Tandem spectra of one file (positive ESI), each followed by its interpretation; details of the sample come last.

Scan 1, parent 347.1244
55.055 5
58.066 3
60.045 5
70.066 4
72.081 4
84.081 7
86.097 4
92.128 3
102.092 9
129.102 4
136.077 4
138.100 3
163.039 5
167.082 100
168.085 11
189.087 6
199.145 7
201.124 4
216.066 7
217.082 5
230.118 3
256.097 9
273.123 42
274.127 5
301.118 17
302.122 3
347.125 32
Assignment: C17H19N2O6+; most likely C17H18N2O6 as [M+H]+. No structure assigned. Confidence 0.93. Elutes at 1.1 min.
Assigned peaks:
- 55.055 C4H7+
- 60.045 C2H6NO+
- 72.081 C4H10N+
- 84.081 C5H10N+
- 102.092 C5H12NO+
- 129.102 C6H13N2O+
- 136.077 C8H10NO+
- 163.039 C9H7O3+ (loss of C8H12N2O3)
- 167.082 C8H11N2O2+ (loss of C9H8O4)
- 189.087 C7H13N2O4+ (loss of C10H6O2)
- 216.066 C12H10NO3+ (loss of C5H9NO3)
- 217.082 C8H13N2O5+ (loss of C9H6O)
- 256.097 C15H14NO3+ (loss of C2H5NO3)
- 273.123 C15H17N2O3+ (loss of C2H2O3)
- 301.118 C16H17N2O4+ (loss of CH2O2)
- 347.125 C17H19N2O6+ precursor

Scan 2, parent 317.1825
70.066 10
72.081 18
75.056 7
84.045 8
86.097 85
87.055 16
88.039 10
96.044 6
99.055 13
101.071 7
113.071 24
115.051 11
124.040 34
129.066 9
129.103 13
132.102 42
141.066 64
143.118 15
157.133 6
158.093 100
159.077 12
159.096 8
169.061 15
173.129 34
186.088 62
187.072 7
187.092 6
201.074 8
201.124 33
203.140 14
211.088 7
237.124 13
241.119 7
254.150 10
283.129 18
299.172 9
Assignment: C13H25N4O5+; most likely C13H24N4O5 as [M+H]+. No structure assigned. Likely class: Polypeptides. Confidence 0.99. Elutes at 0.7 min.
Assigned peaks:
- 70.066 C4H8N+
- 72.081 C4H10N+
- 75.056 C2H7N2O+
- 84.045 C4H6NO+
- 86.097 C5H12N+
- 87.055 C3H7N2O+
- 88.039 C3H6NO2+
- 96.044 C5H6NO+
- 99.055 C4H7N2O+
- 101.071 C4H9N2O+
- 113.071 C5H9N2O+
- 115.051 C4H7N2O2+
- 124.040 C6H6NO2+ (loss of C7H19N3O3)
- 129.066 C5H9N2O2+ (loss of C8H16N2O3)
- 129.103 C6H13N2O+ (loss of C7H12N2O4)
- 132.102 C6H14NO2+ (loss of C7H11N3O3)
- 141.066 C6H9N2O2+ (loss of C7H16N2O3)
- 143.118 C7H15N2O+ (loss of C6H10N2O4)
- 157.133 C8H17N2O+ (loss of C5H8N2O4)
- 158.093 C6H12N3O2+ (loss of C7H13NO3)
- 159.077 C6H11N2O3+ (loss of C7H14N2O2)
- 169.061 C7H9N2O3+ (loss of C6H16N2O2)
- 173.129 C8H17N2O2+ (loss of C5H8N2O3)
- 186.088 C7H12N3O3+ (loss of C6H13NO2)
- 187.072 C7H11N2O4+ (loss of C6H14N2O)
- 201.124 C9H17N2O3+ (loss of C4H8N2O2)
- 203.140 C9H19N2O3+ (loss of C4H6N2O2)
- 237.124 C12H17N2O3+ (loss of CH8N2O2)
- 241.119 C11H17N2O4+ (loss of C2H8N2O)
- 254.150 C12H20N3O3+ (loss of CH5NO2)
- 299.172 C13H23N4O4+ (loss of H2O)
Ranked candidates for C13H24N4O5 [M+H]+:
- Asn-Ala-Ile, CCC(C)C(NC(=O)C(C)NC(=O)C(N)CC(N)=O)C(=O)O: 0.11
- Asn-Ala-Leu, CC(C)CC(NC(=O)C(C)NC(=O)C(N)CC(N)=O)C(=O)O: 0.11
- none of these: 0.78

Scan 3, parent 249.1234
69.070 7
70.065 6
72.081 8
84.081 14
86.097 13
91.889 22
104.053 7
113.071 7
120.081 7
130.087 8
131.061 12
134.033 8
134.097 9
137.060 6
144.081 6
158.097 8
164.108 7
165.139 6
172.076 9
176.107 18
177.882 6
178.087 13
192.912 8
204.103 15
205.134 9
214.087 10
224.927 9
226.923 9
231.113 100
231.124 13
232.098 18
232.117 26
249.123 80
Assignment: Ion formula C13H17N2O3+; adduct and structure open. Confidence 0.97. Elutes at 1.2 min.
Assigned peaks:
- 69.070 C5H9+ (loss of C8H8N2O3)
- 70.065 C4H8N+ (loss of C9H9NO3)
- 72.081 C4H10N+ (loss of C9H7NO3)
- 84.081 C5H10N+ (loss of C8H7NO3)
- 86.097 C5H12N+ (loss of C8H5NO3)
- 113.071 C5H9N2O+ (loss of C8H8O2)
- 120.081 C8H10N+ (loss of C5H7NO3)
- 130.087 C6H12NO2+ (loss of C7H5NO)
- 131.061 C8H7N2+ (loss of C5H10O3)
- 134.097 C9H12N+ (loss of C4H5NO3)
- 137.060 C8H9O2+ (loss of C5H8N2O)
- 144.081 C10H10N+ (loss of C3H7NO3)
- 158.097 C11H12N+ (loss of C2H5NO3)
- 164.108 C10H14NO+ (loss of C3H3NO2)
- 165.139 C10H17N2+ (loss of C3O3)
- 172.076 C11H10NO+ (loss of C2H7NO2)
- 176.107 C11H14NO+ (loss of C2H3NO2)
- 178.087 C10H12NO2+ (loss of C3H5NO)
- 204.103 C12H14NO2+ (loss of CH3NO)
- 205.134 C12H17N2O+ (loss of CO2)
- 214.087 C13H12NO2+ (loss of H2O + NH3)
- 231.113 C13H15N2O2+ (loss of H2O)
- 232.098 C13H14NO3+ (loss of NH3)
- 249.123 C13H17N2O3+ precursor

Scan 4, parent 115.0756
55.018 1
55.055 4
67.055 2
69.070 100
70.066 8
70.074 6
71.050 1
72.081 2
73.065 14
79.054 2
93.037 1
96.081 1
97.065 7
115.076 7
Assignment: C6H11O2+; most likely C6H10O2 as [M+H]+. No structure assigned. Confidence 0.99. Elutes at 0.8 min.
Assigned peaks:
- 69.070 C5H9+ (loss of CH2O2)
- 73.065 C4H9O+ (loss of C2H2O)
- 97.065 C6H9O+ (loss of H2O)
- 115.076 C6H11O2+ precursor
Ranked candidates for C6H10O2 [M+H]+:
- Caprolactone, O=C1CCCCCO1: 0.28
- 5-Hexanolide, CC1CCCC(=O)O1: 0.05
- Gamma-Caprolactone, CCC1CCC(=O)O1: 0.04
- none of these: 0.63

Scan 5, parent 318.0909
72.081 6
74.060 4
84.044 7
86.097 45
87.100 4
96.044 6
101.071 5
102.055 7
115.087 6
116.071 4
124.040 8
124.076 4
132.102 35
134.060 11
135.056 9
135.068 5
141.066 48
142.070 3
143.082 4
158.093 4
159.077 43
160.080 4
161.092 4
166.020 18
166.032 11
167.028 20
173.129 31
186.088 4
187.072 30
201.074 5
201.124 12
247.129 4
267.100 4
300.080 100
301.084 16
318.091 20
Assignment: C15H16N3O3S+; most likely C15H15N3O3S as [M+H]+. No structure assigned. Confidence 0.95. Elutes at 0.8 min.
Assigned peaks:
- 72.081 C4H10N+
- 74.060 C3H8NO+
- 84.044 C4H6NO+
- 96.044 C5H6NO+
- 101.071 C4H9N2O+
- 102.055 C4H8NO2+
- 115.087 C5H11N2O+
- 116.071 C5H10NO2+
- 124.040 C6H6NO2+ (loss of C9H10N2OS)
- 134.060 C8H8NO+ (loss of C7H8N2O2S)
- 135.056 C7H7N2O+ (loss of C8H9NO2S)
- 141.066 C6H9N2O2+ (loss of C9H7NOS)
- 143.082 C6H11N2O2+ (loss of C9H5NOS)
- 159.077 C6H11N2O3+ (loss of C9H5NS)
- 166.020 C7H6N2OS+•
- 166.032 C8H8NOS+ (loss of C7H8N2O2)
- 167.028 C7H7N2OS+ (loss of C8H9NO2)
- 201.074 C13H13S+ (loss of C2H3N3O3)
- 300.080 C15H14N3O2S+ (loss of H2O)
- 318.091 C15H16N3O3S+ precursor

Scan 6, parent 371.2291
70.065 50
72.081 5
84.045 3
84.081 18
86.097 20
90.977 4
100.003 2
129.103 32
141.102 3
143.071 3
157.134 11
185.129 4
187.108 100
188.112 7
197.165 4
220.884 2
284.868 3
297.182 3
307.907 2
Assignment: C17H31N4O5+; most likely C17H30N4O5 as [M+H]+. No structure assigned. Confidence 0.98. Elutes at 1.4 min.
Assigned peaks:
- 70.065 C4H8N+
- 72.081 C4H10N+
- 84.081 C5H10N+
- 86.097 C5H12N+
- 129.103 C6H13N2O+
- 157.134 C8H17N2O+
- 185.129 C9H17N2O2+ (loss of C8H14N2O3)
- 187.108 C8H15N2O3+ (loss of C9H16N2O2)

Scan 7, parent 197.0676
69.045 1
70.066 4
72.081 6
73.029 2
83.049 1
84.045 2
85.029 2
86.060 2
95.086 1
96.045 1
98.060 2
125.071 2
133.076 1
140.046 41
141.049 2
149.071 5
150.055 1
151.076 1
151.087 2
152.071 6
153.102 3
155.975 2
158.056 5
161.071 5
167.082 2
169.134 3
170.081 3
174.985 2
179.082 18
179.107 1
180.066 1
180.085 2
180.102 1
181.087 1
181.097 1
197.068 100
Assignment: C7H9N4O3+; most likely C7H8N4O3 as [M+H]+. No structure assigned. Confidence 0.94. Elutes at 0.9 min.
Assigned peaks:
- 70.066 C4H8N+ (loss of C3HN3O3)
- 73.029 C3H5O2+ (loss of C4H4N4O)
- 84.045 C4H6NO+ (loss of C3H3N3O2)
- 85.029 C4H5O2+ (loss of C3H4N4O)
- 86.060 C4H8NO+ (loss of C3HN3O2)
- 98.060 C5H8NO+ (loss of C2HN3O2)
- 140.046 C5H6N3O2+ (loss of C2H3NO)
- 158.056 C5H8N3O3+ (loss of C2HN)
- 197.068 C7H9N4O3+ precursor
Ranked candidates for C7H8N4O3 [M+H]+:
- 1,7-dimethyluric acid, Cn1c(=O)[nH]c2[nH]c(=O)n(C)c2c1=O: 0.27
- 1,9-dimethyluric acid, Cn1c(=O)[nH]c2c([nH]c(=O)n2C)c1=O: 0.04
- 1,3-dimethyluric acid, Cn1c(=O)c2[nH]c(=O)[nH]c2n(C)c1=O: 0.04
- none of these: 0.65

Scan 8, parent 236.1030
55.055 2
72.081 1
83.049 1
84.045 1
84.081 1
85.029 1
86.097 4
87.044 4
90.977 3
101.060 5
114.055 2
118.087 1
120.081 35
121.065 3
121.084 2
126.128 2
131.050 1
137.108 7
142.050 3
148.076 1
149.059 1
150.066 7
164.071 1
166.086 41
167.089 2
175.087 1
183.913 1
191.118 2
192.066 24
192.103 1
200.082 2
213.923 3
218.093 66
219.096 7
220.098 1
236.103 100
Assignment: C11H14N3O3+; most likely C11H13N3O3 as [M+H]+. No structure assigned. Confidence 0.95. Elutes at 1.0 min.
Assigned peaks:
- 87.044 C4H7O2+ (loss of C7H7N3O)
- 101.060 C5H9O2+ (loss of C6H5N3O)
- 120.081 C8H10N+ (loss of C3H4N2O3)
- 121.065 C8H9O+ (loss of C3H5N3O2)
- 137.108 C8H13N2+ (loss of C3HNO3)
- 142.050 C6H8NO3+ (loss of C5H6N2)
- 150.066 C7H8N3O+ (loss of C4H6O2)
- 166.086 C9H12NO2+ (loss of C2H2N2O)
- 192.066 C10H10NO3+ (loss of CH4N2)
- 218.093 C11H12N3O2+ (loss of H2O)
- 236.103 C11H14N3O3+ precursor
Ranked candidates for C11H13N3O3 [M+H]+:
- 4-[(2-oxo-1,3-dihydrobenzimidazol-5-yl)amino]butanoic acid, O=C(O)CCCNc1ccc2[nH]c(=O)[nH]c2c1: 0.49
- none of these: 0.51

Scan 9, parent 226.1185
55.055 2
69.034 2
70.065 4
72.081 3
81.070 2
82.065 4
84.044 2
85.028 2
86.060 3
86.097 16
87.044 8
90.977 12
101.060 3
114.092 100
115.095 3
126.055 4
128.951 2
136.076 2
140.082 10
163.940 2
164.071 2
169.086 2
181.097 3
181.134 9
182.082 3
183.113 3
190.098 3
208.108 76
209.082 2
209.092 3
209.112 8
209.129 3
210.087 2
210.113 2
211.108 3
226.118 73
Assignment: C10H16N3O3+; most likely C10H15N3O3 as [M+H]+. No structure assigned. Confidence 0.85. Elutes at 1.1 min.
Assigned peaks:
- 70.065 C4H8N+ (loss of C6H8N2O3)
- 86.097 C5H12N+ (loss of C5H4N2O3)
- 87.044 C4H7O2+ (loss of C6H9N3O)
- 114.092 C6H12NO+ (loss of C4H4N2O2)
- 140.082 C6H10N3O+ (loss of C4H6O2)
- 208.108 C10H14N3O2+ (loss of H2O)
- 226.118 C10H16N3O3+ precursor

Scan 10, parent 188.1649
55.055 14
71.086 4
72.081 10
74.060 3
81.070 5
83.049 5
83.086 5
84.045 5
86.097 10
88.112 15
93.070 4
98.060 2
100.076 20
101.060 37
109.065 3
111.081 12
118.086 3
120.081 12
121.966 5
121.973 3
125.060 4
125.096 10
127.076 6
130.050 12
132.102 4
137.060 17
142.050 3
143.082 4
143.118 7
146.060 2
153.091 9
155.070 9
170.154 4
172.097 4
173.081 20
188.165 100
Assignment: C10H22NO2+; most likely C10H21NO2 as [M+H]+. No structure assigned. Confidence 0.95. Elutes at 1.4 min.
Assigned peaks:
- 55.055 C4H7+ (loss of C6H15NO2)
- 71.086 C5H11+ (loss of C5H11NO2)
- 72.081 C4H10N+ (loss of C6H12O2)
- 74.060 C3H8NO+ (loss of C7H14O)
- 81.070 C6H9+ (loss of C4H13NO2)
- 83.049 C5H7O+ (loss of C5H15NO)
- 83.086 C6H11+ (loss of C4H11NO2)
- 84.045 C4H6NO+ (loss of C6H16O)
- 86.097 C5H12N+ (loss of C5H10O2)
- 88.112 C5H14N+ (loss of C5H8O2)
- 93.070 C7H9+ (loss of C3H13NO2)
- 98.060 C5H8NO+ (loss of C5H14O)
- 100.076 C5H10NO+ (loss of C5H12O)
- 101.060 C5H9O2+ (loss of C5H13N)
- 111.081 C7H11O+ (loss of C3H11NO)
- 118.086 C5H12NO2+ (loss of C5H10)
- 125.096 C8H13O+ (loss of C2H9NO)
- 132.102 C6H14NO2+ (loss of C4H8)
- 170.154 C10H20NO+ (loss of H2O)
- 188.165 C10H22NO2+ precursor
Ranked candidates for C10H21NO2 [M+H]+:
- 5-(3-methylbutylamino)pentanoic acid, CC(C)CCNCCCCC(=O)O: 0.06
- 5-(pentylamino)pentanoic acid, CCCCCNCCCCC(=O)O: 0.04
- none of these: 0.90

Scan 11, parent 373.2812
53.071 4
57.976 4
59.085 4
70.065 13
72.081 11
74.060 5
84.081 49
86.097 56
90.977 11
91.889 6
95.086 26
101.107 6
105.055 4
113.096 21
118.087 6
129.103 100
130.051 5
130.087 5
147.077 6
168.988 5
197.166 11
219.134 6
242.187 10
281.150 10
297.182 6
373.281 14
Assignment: C18H37N4O4+; most likely C18H36N4O4 as [M+H]+. No structure assigned. Likely class: Polypeptides. Confidence 0.97. Elutes at 1.4 min.
Assigned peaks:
- 70.065 C4H8N+
- 72.081 C4H10N+
- 74.060 C3H8NO+
- 84.081 C5H10N+
- 86.097 C5H12N+
- 95.086 C7H11+
- 101.107 C5H13N2+
- 105.055 C4H9O3+
- 113.096 C7H13O+
- 118.087 C5H12NO2+
- 129.103 C6H13N2O+
- 130.051 C5H8NO3+
- 130.087 C6H12NO2+
- 147.077 C5H11N2O3+
- 197.166 C11H21N2O+ (loss of C7H16N2O3)
- 219.134 C9H19N2O4+ (loss of C9H18N2)
- 242.187 C12H24N3O2+ (loss of C6H13NO2)
- 373.281 C18H37N4O4+ precursor

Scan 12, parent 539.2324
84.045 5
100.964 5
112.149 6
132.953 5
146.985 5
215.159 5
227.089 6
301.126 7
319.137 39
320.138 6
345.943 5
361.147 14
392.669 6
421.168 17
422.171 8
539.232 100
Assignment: Not annotated. Elutes at 1.3 min.

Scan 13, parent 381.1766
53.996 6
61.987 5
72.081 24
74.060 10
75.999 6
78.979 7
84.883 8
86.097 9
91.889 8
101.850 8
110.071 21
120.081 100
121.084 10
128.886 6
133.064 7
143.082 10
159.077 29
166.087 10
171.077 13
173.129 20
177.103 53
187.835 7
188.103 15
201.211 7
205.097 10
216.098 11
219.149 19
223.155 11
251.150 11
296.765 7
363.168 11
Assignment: C17H25N4O6+; most likely C17H24N4O6 as [M+H]+. No structure assigned. Confidence 0.95. Elutes at 1.2 min.
Assigned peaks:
- 72.081 C4H10N+
- 74.060 C3H8NO+
- 86.097 C5H12N+
- 110.071 C5H8N3+
- 120.081 C8H10N+
- 143.082 C6H11N2O2+
- 159.077 C6H11N2O3+
- 166.087 C9H12NO2+
- 171.077 C7H11N2O3+
- 173.129 C8H17N2O2+
- 177.103 C10H13N2O+
- 188.103 C7H14N3O3+ (loss of C10H11NO3)
- 205.097 C11H13N2O2+ (loss of C6H12N2O4)
- 216.098 C8H14N3O4+ (loss of C9H11NO2)
- 219.149 C13H19N2O+ (loss of C4H6N2O5)
- 223.155 C11H19N4O+ (loss of C6H6O5)
- 363.168 C17H23N4O5+ (loss of H2O)

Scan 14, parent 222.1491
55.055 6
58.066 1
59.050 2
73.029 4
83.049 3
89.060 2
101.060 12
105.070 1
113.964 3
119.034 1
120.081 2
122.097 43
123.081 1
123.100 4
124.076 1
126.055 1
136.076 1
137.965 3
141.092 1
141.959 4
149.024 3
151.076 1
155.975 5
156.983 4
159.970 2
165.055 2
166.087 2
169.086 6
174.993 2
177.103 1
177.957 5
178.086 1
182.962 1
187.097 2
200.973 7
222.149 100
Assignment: Ion formula C13H20NO2+; adduct and structure open. Confidence 0.99. Elutes at 1.2 min.
Assigned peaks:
- 55.055 C4H7+ (loss of C9H13NO2)
- 59.050 C3H7O+ (loss of C10H13NO)
- 73.029 C3H5O2+ (loss of C10H15N)
- 83.049 C5H7O+ (loss of C8H13NO)
- 101.060 C5H9O2+ (loss of C8H11N)
- 120.081 C8H10N+ (loss of C5H10O2)
- 122.097 C8H12N+ (loss of C5H8O2)
- 166.087 C9H12NO2+ (loss of C4H8)
- 222.149 C13H20NO2+ precursor

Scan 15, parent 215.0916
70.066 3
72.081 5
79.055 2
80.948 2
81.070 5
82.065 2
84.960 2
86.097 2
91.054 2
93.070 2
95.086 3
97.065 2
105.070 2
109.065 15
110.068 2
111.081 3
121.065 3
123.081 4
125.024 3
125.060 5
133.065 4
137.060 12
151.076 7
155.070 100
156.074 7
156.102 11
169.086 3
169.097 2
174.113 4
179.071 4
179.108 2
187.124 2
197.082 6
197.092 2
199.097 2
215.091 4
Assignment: C10H15O5+; most likely C10H14O5 as [M+H]+. No structure assigned. Confidence 0.95. Elutes at 1.3 min.
Assigned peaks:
- 81.070 C6H9+ (loss of C4H6O5)
- 109.065 C7H9O+ (loss of C3H6O4)
- 123.081 C8H11O+ (loss of C2H4O4)
- 125.060 C7H9O2+ (loss of C3H6O3)
- 137.060 C8H9O2+ (loss of C2H6O3)
- 151.076 C9H11O2+ (loss of CH2O2 + H2O)
- 155.070 C8H11O3+ (loss of C2H4O2)
- 197.082 C10H13O4+ (loss of H2O)
- 215.091 C10H15O5+ precursor

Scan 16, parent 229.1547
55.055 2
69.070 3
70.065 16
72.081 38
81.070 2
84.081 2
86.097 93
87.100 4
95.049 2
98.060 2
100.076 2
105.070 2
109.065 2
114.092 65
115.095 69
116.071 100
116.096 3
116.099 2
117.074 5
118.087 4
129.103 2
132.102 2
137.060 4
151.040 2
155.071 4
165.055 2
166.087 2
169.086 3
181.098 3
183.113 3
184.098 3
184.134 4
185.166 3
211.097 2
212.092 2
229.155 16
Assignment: C11H21N2O3+; most likely C11H20N2O3 as [M+H]+. No structure assigned. Confidence 0.98. Elutes at 1.0 min.
Assigned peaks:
- 70.065 C4H8N+ (loss of C7H13NO3)
- 72.081 C4H10N+ (loss of C7H11NO3)
- 86.097 C5H12N+ (loss of C6H9NO3)
- 114.092 C6H12NO+ (loss of C5H9NO2)
- 116.071 C5H10NO2+ (loss of C6H11NO)
- 137.060 C8H9O2+ (loss of C3H12N2O)
- 229.155 C11H21N2O3+ precursor
Ranked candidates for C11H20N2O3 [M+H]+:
- Leucylproline, CC(C)CC(N)C(=O)N1CCCC1C(=O)O: 0.13
- none of these: 0.87

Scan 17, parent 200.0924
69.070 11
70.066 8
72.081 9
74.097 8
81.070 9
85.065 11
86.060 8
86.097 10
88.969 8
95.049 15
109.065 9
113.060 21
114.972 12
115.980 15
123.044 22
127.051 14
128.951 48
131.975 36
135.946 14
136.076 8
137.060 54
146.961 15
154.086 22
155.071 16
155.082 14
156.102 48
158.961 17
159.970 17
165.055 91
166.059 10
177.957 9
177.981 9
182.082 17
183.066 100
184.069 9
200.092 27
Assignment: Ion formula C9H14NO4+; adduct and structure open. Confidence 0.95. Elutes at 0.9 min.
Assigned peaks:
- 69.070 C5H9+ (loss of C4H5NO4)
- 70.066 C4H8N+ (loss of C5H6O4)
- 72.081 C4H10N+ (loss of C5H4O4)
- 81.070 C6H9+ (loss of C3H5NO4)
- 85.065 C5H9O+ (loss of C4H5NO3)
- 86.060 C4H8NO+ (loss of C5H6O3)
- 86.097 C5H12N+ (loss of C4H2O4)
- 95.049 C6H7O+ (loss of C3H7NO3)
- 109.065 C7H9O+ (loss of C2H5NO3)
- 113.060 C6H9O2+ (loss of C3H5NO2)
- 123.044 C7H7O2+ (loss of C2H7NO2)
- 136.076 C8H10NO+ (loss of CH2O2 + H2O)
- 137.060 C8H9O2+ (loss of CH5NO2)
- 154.086 C8H12NO2+ (loss of CH2O2)
- 155.071 C8H11O3+ (loss of CH3NO)
- 156.102 C8H14NO2+ (loss of CO2)
- 165.055 C9H9O3+ (loss of H2O + NH3)
- 182.082 C9H12NO3+ (loss of H2O)
- 183.066 C9H11O4+ (loss of NH3)
- 200.092 C9H14NO4+ precursor

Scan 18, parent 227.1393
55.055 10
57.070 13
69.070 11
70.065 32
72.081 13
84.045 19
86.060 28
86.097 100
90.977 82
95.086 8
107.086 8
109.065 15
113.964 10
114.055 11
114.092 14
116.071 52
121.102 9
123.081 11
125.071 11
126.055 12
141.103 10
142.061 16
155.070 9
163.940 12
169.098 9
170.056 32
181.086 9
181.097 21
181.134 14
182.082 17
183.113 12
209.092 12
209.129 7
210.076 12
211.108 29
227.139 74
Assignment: C11H19N2O3+; most likely C11H18N2O3 as [M+H]+. No structure assigned. Likely class: Carboxylic acids and derivatives. Confidence 0.90. Elutes at 1.3 min.
Assigned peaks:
- 55.055 C4H7+ (loss of C7H12N2O3)
- 57.070 C4H9+ (loss of C7H10N2O3)
- 69.070 C5H9+ (loss of C6H10N2O3)
- 70.065 C4H8N+ (loss of C7H11NO3)
- 72.081 C4H10N+ (loss of C7H9NO3)
- 84.045 C4H6NO+ (loss of C7H13NO2)
- 86.060 C4H8NO+ (loss of C7H11NO2)
- 86.097 C5H12N+ (loss of C6H7NO3)
- 95.086 C7H11+ (loss of C4H8N2O3)
- 107.086 C8H11+ (loss of C3H8N2O3)
- 109.065 C7H9O+ (loss of C4H10N2O2)
- 114.055 C5H8NO2+ (loss of C6H11NO)
- 114.092 C6H12NO+ (loss of C5H7NO2)
- 116.071 C5H10NO2+ (loss of C6H9NO)
- 121.102 C9H13+ (loss of C2H6N2O3)
- 123.081 C8H11O+ (loss of C3H8N2O2)
- 125.071 C6H9N2O+ (loss of C5H10O2)
- 126.055 C6H8NO2+ (loss of C5H11NO)
- 141.103 C7H13N2O+ (loss of C4H6O2)
- 155.070 C8H11O3+ (loss of C3H8N2)
- 169.098 C8H13N2O2+ (loss of C3H6O)
- 181.086 C10H13O3+ (loss of CH6N2)
- 181.097 C9H13N2O2+ (loss of C2H6O)
- 181.134 C10H17N2O+ (loss of CH2O2)
- 182.082 C9H12NO3+ (loss of C2H7N)
- 183.113 C9H15N2O2+ (loss of C2H4O)
- 209.129 C11H17N2O2+ (loss of H2O)
- 211.108 C10H15N2O3+ (loss of CH4)
- 227.139 C11H19N2O3+ precursor
Ranked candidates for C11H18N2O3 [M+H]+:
- CC(C)CC1NC(=O)C2C(O)CCN2C1=O: 0.07
- CCC(C)C1NC(=O)C2C(O)CCN2C1=O: 0.05
- CC(C)CC1N=C(O)C2CCC(O)N2C1=O: 0.04
- none of these: 0.84
